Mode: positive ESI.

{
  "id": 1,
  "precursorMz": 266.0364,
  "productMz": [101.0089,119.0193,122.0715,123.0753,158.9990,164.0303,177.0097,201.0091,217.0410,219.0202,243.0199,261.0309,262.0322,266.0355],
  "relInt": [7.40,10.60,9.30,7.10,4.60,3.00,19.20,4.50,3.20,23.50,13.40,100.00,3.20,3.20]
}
No annotation. CE 27.5.

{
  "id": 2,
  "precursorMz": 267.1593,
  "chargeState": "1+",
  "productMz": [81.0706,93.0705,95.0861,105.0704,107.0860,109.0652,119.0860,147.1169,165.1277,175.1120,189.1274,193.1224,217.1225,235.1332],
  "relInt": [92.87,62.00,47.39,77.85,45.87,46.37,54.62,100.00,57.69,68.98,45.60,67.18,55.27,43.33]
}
Ion formula C15H23O4+; adduct and structure open. Estimated probability 1.00. CE 27.5.
Fragment ions: 235.1332 C14H19O3+ | 217.1225 C14H17O2+ | 193.1224 C12H17O2+ | 189.1274 C13H17O+ | 175.1120 C12H15O+ | 165.1277 C11H17O+ | 147.1169 C11H15+ | 119.0860 C9H11+ | 109.0652 C7H9O+ | 107.0860 C8H11+ | 105.0704 C8H9+ | 95.0861 C7H11+ | 93.0705 C7H9+ | 81.0706 C6H9+

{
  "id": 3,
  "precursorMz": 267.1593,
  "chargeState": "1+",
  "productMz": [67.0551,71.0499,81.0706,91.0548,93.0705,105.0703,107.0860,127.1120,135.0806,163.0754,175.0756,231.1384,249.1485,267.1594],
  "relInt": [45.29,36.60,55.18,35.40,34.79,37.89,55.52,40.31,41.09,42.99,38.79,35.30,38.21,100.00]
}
Ion formula C15H23O4+; adduct and structure open. Estimated probability 1.00. CE 27.5.
Fragment ions: 267.1594 precursor | 249.1485 C15H21O3+ | 231.1384 C15H19O2+ | 163.0754 C10H11O2+ | 135.0806 C9H11O+ | 127.1120 C8H15O+ | 107.0860 C8H11+ | 105.0703 C8H9+ | 93.0705 C7H9+ | 91.0548 C7H7+ | 81.0706 C6H9+ | 71.0499 C4H7O+ | 67.0551 C5H7+

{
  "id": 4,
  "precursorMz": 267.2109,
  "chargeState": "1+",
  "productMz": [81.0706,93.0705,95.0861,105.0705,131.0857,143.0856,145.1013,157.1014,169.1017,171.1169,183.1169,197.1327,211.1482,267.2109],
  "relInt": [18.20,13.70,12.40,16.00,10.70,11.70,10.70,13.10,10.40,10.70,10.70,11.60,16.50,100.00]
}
Ion formula C20H27+; adduct and structure open. Estimated probability 1.00. CE 27.5.
Fragment ions: 267.2109 precursor | 211.1482 C16H19+ | 197.1327 C15H17+ | 183.1169 C14H15+ | 171.1169 C13H15+ | 169.1017 C13H13+ | 157.1014 C12H13+ | 145.1013 C11H13+ | 143.0856 C11H11+ | 131.0857 C10H11+ | 105.0705 C8H9+ | 95.0861 C7H11+ | 93.0705 C7H9+ | 81.0706 C6H9+

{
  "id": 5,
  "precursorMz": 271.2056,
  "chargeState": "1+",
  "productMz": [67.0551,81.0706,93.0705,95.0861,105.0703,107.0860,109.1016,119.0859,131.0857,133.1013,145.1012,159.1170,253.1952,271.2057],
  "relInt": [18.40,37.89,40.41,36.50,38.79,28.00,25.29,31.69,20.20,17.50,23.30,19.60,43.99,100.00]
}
Ion formula C19H27O+; adduct and structure open. Class: Steroids and steroid derivatives. Estimated probability 1.00. CE 27.5.
Fragment ions: 271.2057 precursor | 253.1952 C19H25+ | 159.1170 C12H15+ | 145.1012 C11H13+ | 133.1013 C10H13+ | 131.0857 C10H11+ | 119.0859 C9H11+ | 109.1016 C8H13+ | 107.0860 C8H11+ | 105.0703 C8H9+ | 95.0861 C7H11+ | 93.0705 C7H9+ | 81.0706 C6H9+ | 67.0551 C5H7+

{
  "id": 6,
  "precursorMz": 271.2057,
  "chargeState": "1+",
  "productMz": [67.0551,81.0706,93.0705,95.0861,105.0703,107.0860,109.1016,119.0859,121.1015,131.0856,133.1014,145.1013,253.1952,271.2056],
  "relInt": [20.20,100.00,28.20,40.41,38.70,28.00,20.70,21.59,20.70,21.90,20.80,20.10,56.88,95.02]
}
Ion formula C19H27O+; adduct and structure open. Class: Steroids and steroid derivatives. Estimated probability 1.00. CE 27.5.
Fragment ions: 271.2056 precursor | 253.1952 C19H25+ | 145.1013 C11H13+ | 133.1014 C10H13+ | 131.0856 C10H11+ | 121.1015 C9H13+ | 119.0859 C9H11+ | 109.1016 C8H13+ | 107.0860 C8H11+ | 105.0703 C8H9+ | 95.0861 C7H11+ | 93.0705 C7H9+ | 81.0706 C6H9+ | 67.0551 C5H7+

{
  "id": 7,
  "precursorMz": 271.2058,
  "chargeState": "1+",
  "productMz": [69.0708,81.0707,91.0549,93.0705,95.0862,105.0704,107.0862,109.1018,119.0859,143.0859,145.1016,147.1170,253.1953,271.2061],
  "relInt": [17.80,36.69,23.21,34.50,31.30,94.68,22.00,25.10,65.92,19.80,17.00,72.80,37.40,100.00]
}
Ion formula C19H27O+; adduct and structure open. Estimated probability 1.00. CE 27.5.
Fragment ions: 271.2061 precursor | 253.1953 C19H25+ | 147.1170 C11H15+ | 145.1016 C11H13+ | 143.0859 C11H11+ | 119.0859 C9H11+ | 109.1018 C8H13+ | 107.0862 C8H11+ | 105.0704 C8H9+ | 95.0862 C7H11+ | 93.0705 C7H9+ | 91.0549 C7H7+ | 81.0707 C6H9+ | 69.0708 C5H9+

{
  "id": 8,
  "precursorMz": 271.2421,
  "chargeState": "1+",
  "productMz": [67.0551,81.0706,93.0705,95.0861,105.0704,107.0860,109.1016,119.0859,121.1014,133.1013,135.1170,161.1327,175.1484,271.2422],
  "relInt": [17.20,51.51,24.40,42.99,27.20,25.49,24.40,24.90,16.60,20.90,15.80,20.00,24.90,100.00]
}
Ion formula C20H31+; adduct and structure open. Estimated probability 1.00. CE 27.5.
Fragment ions: 271.2422 precursor | 175.1484 C13H19+ | 161.1327 C12H17+ | 135.1170 C10H15+ | 133.1013 C10H13+ | 121.1014 C9H13+ | 119.0859 C9H11+ | 109.1016 C8H13+ | 107.0860 C8H11+ | 105.0704 C8H9+ | 95.0861 C7H11+ | 93.0705 C7H9+ | 81.0706 C6H9+ | 67.0551 C5H7+

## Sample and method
Species named by the depositors: Helianthus annuus
Instrument: Q Exactive
Project: Reference metabolome of Helianthus annuus, several tissues, redundant spectra removed
